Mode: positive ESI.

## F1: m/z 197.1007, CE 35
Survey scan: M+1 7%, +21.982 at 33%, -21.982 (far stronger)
79.9424 -> I=63
115.0352 -> I=76
137.0684 -> I=569 [C5H10N2NaO+ (CH4N2O lost)]
138.0526 -> I=630 [C5H9NNaO2+ (CH5N3 lost)]
162.0636 -> I=352
165.8629 -> I=82
174.0016 -> I=359
174.9849 -> I=399
179.0902 -> I=1000 [C6H12N4NaO+ (H2O lost)]
180.0739 -> I=487 [C6H11N3NaO2+ (NH3 lost)]
184.1734 -> I=70
197.1010 -> I=168 [C6H14N4NaO2+ precursor]
ID: Level 3: C6H14N4O2 | [M+Na]+ | Arginine or isomer | N=C(N)NCCCC(N)C(=O)O. Class: Carboxylic acids and derivatives. tR 776 s.

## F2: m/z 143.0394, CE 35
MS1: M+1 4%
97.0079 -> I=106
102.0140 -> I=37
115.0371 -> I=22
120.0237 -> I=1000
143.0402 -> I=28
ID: Not annotated. tR 1170 s.

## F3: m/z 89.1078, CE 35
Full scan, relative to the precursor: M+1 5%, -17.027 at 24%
72.0814 -> I=1000 [C4H10N+ (NH3 lost)]
ID: Composition C4H13N2+; not identified further. Likely class: Organonitrogen compounds. Confidence 1.00. tR 814 s.
Structure candidates for C4H12N2 [M+H]+, most likely first: 0.14 Putrescine, NCCCCN; 0.05 1,1-Dimethylethylenediamine, CN(C)CCN; 0.04 N'-methylpropane-1,3-diamine, CNCCCN; 0.04 N-Ethylethylenediamine, CCNCCN; 0.73 other

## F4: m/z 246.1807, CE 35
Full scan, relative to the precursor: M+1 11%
54.9245 -> I=36
56.0766 -> I=31
58.0660 -> I=81 [C3H8N+]
100.0760 -> I=854 [C5H10NO+]
106.9238 -> I=35
117.1028 -> I=115 [C5H13N2O+]
118.0866 -> I=88 [C5H12NO2+]
169.0979 -> I=54 [C8H13N2O2+ (C3H11NO lost)]
170.0807 -> I=48
207.7979 -> I=45
228.1713 -> I=47 [C11H22N3O2+ (H2O lost)]
246.1811 -> I=1000 [C11H24N3O3+ precursor]
ID: Composition C11H24N3O3+; not identified further. Likely class: Carboxylic acids and derivatives. Confidence 1.00. tR 780 s.
Structure candidates for C11H24N3O3 [M]+, most likely first: 0.22 C[N+](C)(C)CC(=O)NCCCCC(N)C(=O)O; 0.12 C[N+](C)(C)CC(=O)NC(CCCCN)C(=O)O (in silico); 0.66 other

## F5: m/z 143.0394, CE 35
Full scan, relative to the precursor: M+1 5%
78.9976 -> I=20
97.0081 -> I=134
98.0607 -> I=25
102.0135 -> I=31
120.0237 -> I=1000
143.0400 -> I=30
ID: No confident match or formula. tR 894 s.

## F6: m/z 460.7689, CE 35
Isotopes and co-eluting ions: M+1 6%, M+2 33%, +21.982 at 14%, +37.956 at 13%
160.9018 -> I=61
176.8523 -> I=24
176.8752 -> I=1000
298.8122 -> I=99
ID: Unknown. tR 1139 s.

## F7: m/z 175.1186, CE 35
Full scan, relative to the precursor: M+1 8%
60.0564 -> I=375
70.0658 -> I=645 [C4H8N+]
72.0814 -> I=43 [C4H10N+]
112.0872 -> I=68 [C5H10N3+ (CH5NO2 lost)]
113.0714 -> I=16 [C5H9N2O+ (CH6N2O lost)]
114.1027 -> I=22 [C5H12N3+ (CH3NO2 lost)]
115.0866 -> I=19 [C5H11N2O+ (CH4N2O lost)]
116.0708 -> I=691 [C5H10NO2+ (CH5N3 lost)]
130.0318 -> I=16
130.0975 -> I=283 [C5H12N3O+ (CH3NO lost)]
157.1084 -> I=55 [C6H13N4O+ (H2O lost)]
158.0923 -> I=257 [C6H12N3O2+ (NH3 lost)]
175.1189 -> I=1000 [C6H15N4O2+ precursor]
ID: Neutral formula C6H14N4O2 ([M+H]+); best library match Arginine, SMILES N=C(N)NCCCC(N)C(=O)O. Class: Organic acids and derivatives > Carboxylic acids and derivatives. tR 796 s.

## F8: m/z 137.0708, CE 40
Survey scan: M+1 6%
81.0706 -> I=23 [C6H9+ (CN2O lost)]
83.1044 -> I=19
91.1033 -> I=18
94.0656 -> I=60 [C6H8N+ (HNCO lost)]
110.0607 -> I=25 [C6H8NO+ (HCN lost)]
137.0710 -> I=1000 [C7H9N2O+ precursor]
ID: Composition C7H9N2O+; not identified further. Confidence 0.96. tR 793 s.

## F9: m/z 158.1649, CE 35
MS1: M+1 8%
53.9400 -> I=98
70.0658 -> I=564 [C4H8N+ (C4H12N2 lost)]
72.0815 -> I=790 [C4H10N+ (C4H10N2 lost)]
84.0812 -> I=580 [C5H10N+ (C3H10N2 lost)]
89.1078 -> I=1000 [C4H13N2+ (C4H7N lost)]
95.0861 -> I=243
95.1239 -> I=111
98.0968 -> I=221 [C6H12N+ (C2H8N2 lost)]
112.0760 -> I=268
115.1237 -> I=168 [C6H15N2+ (C2H5N lost)]
136.8529 -> I=107
158.1661 -> I=294 [C8H20N3+ precursor]
ID: C8H20N3+; most likely C8H19N3 as [M+H]+. No structure assigned. Likely class: Organonitrogen compounds. Confidence 0.94. tR 1044 s.
Structure candidates for C8H19N3 [M+H]+, most likely first: 0.15 NCC=CCNCCCCN (in silico); 0.03 CNCCCNCC=CCN (in silico); 0.82 other

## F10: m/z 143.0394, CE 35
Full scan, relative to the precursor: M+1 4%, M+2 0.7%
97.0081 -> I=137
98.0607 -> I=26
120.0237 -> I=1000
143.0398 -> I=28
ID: No annotation. tR 919 s.

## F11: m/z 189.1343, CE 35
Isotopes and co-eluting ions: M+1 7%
60.0563 -> I=43
84.0813 -> I=314 [C5H10N+]
86.0969 -> I=44 [C5H12N+]
126.1026 -> I=111 [C6H12N3+ (CH5NO2 lost)]
130.0862 -> I=321 [C6H12NO2+ (CH5N3 lost)]
144.1131 -> I=992 [C6H14N3O+ (CH3NO lost)]
155.0814 -> I=22
172.1079 -> I=295 [C7H14N3O2+ (NH3 lost)]
189.1344 -> I=1000 [C7H17N4O2+ precursor]
ID: Level 2: Homoarginine | C7H16N4O2 | [M+H]+ | N=C(N)NCCCCC(N)C(=O)O Isomers are not excluded. Class: Carboxylic acids and derivatives. tR 824 s.

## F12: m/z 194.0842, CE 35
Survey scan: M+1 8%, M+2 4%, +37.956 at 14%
59.0500 -> I=21
71.0737 -> I=44
72.0814 -> I=569 [C4H10N+]
77.9295 -> I=16
81.8670 -> I=15
87.0445 -> I=56 [C4H7O2+]
123.0113 -> I=292 [C3H7O3S+ (C4H9N lost)]
135.0445 -> I=82
141.0212 -> I=52
147.0805 -> I=65
194.0845 -> I=1000 [C7H16NO3S+ precursor]
ID: Tentative composition C7H16NO3S+. Confidence 0.77. tR 1163 s.

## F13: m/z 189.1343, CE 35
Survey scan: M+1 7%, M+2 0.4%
60.0564 -> I=62
84.0813 -> I=321 [C5H10N+]
86.0969 -> I=46 [C5H12N+]
126.1028 -> I=107 [C6H12N3+ (CH5NO2 lost)]
130.0863 -> I=315 [C6H12NO2+ (CH5N3 lost)]
144.1131 -> I=970 [C6H14N3O+ (CH3NO lost)]
155.0815 -> I=28
172.1079 -> I=306 [C7H14N3O2+ (NH3 lost)]
189.1345 -> I=1000 [C7H17N4O2+ precursor]
ID: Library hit: Homoarginine; C7H16N4O2; [M+H]+; N=C(N)NCCCCC(N)C(=O)O. Class: Organic acids and derivatives > Carboxylic acids and derivatives. tR 800 s.

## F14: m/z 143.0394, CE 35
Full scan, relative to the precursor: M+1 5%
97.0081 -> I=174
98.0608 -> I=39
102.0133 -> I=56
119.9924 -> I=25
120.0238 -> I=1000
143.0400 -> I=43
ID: Unassigned. tR 1078 s.

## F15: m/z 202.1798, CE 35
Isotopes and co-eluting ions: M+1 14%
52.9563 -> I=24
62.0609 -> I=93 [C2H8NO+]
102.0918 -> I=373 [C5H12NO+]
202.1801 -> I=1000 [C11H24NO2+ precursor]
ID: Composition C11H24NO2+; not identified further. Confidence 0.94. tR 1157 s.
Structure candidates for C11H23NO2 [M+H]+, most likely first: 0.35 4-Hydroxy-1-(2-hydroxyethyl)-2,2,6,6-tetramethylpiperidine, CC1(C)CC(O)CC(C)(C)N1CCO; 0.65 other

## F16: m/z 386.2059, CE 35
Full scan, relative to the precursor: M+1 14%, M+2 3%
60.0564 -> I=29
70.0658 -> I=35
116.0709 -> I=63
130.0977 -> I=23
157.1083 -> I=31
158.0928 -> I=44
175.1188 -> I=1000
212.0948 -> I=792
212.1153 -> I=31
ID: Not annotated. tR 777 s.

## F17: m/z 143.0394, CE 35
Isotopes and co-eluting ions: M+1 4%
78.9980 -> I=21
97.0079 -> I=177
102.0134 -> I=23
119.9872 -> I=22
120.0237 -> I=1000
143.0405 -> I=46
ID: Not annotated. tR 982 s.

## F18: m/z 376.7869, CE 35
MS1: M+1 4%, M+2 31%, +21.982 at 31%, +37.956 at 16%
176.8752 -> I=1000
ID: Unknown. tR 1129 s.

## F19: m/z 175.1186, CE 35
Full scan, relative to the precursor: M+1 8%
60.0564 -> I=362
70.0658 -> I=664 [C4H8N+]
72.0815 -> I=43 [C4H10N+]
112.0871 -> I=94 [C5H10N3+ (CH5NO2 lost)]
114.1028 -> I=17 [C5H12N3+ (CH3NO2 lost)]
115.0870 -> I=16 [C5H11N2O+ (CH4N2O lost)]
116.0708 -> I=731 [C5H10NO2+ (CH5N3 lost)]
130.0975 -> I=265 [C5H12N3O+ (CH3NO lost)]
157.1085 -> I=55 [C6H13N4O+ (H2O lost)]
158.0923 -> I=269 [C6H12N3O2+ (NH3 lost)]
175.1190 -> I=1000 [C6H15N4O2+ precursor]
ID: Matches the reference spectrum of Arginine. Formula C6H14N4O2, ion [M+H]+, structure N=C(N)NCCCC(N)C(=O)O. Class: Organic acids and derivatives / Carboxylic acids and derivatives. May be an in-source fragment of F16. tR 773 s.

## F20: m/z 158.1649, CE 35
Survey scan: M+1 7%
58.0658 -> I=60 [C3H8N+]
70.0658 -> I=379 [C4H8N+ (C4H12N2 lost)]
72.0815 -> I=587 [C4H10N+ (C4H10N2 lost)]
81.0700 -> I=52 [C6H9+ (C2H11N3 lost)]
84.0813 -> I=606 [C5H10N+ (C3H10N2 lost)]
86.0973 -> I=71 [C5H12N+ (C3H8N2 lost)]
89.1078 -> I=1000 [C4H13N2+ (C4H7N lost)]
95.0860 -> I=268
98.0970 -> I=162 [C6H12N+ (C2H8N2 lost)]
112.0759 -> I=91
115.1234 -> I=184 [C6H15N2+ (C2H5N lost)]
158.1657 -> I=220 [C8H20N3+ precursor]
ID: C8H20N3+; most likely C8H19N3 as [M+H]+. No structure assigned. Likely class: Organonitrogen compounds. Confidence 0.96. tR 1068 s.
Structure candidates for C8H19N3 [M+H]+, most likely first: 0.15 NCC=CCNCCCCN (in silico); 0.03 CNCCCNCC=CCN (in silico); 0.82 other

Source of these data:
Source: Mus musculus
Acquired on: Thermo Q Exactive Orbitrap
Treatment: 13C-glucose infusion of dam for 3 hours
Material: fetal brain
Time: embryonic day 12
Health: normal pregnancy (euglycemic)
Genotype: wild type dam
Sample: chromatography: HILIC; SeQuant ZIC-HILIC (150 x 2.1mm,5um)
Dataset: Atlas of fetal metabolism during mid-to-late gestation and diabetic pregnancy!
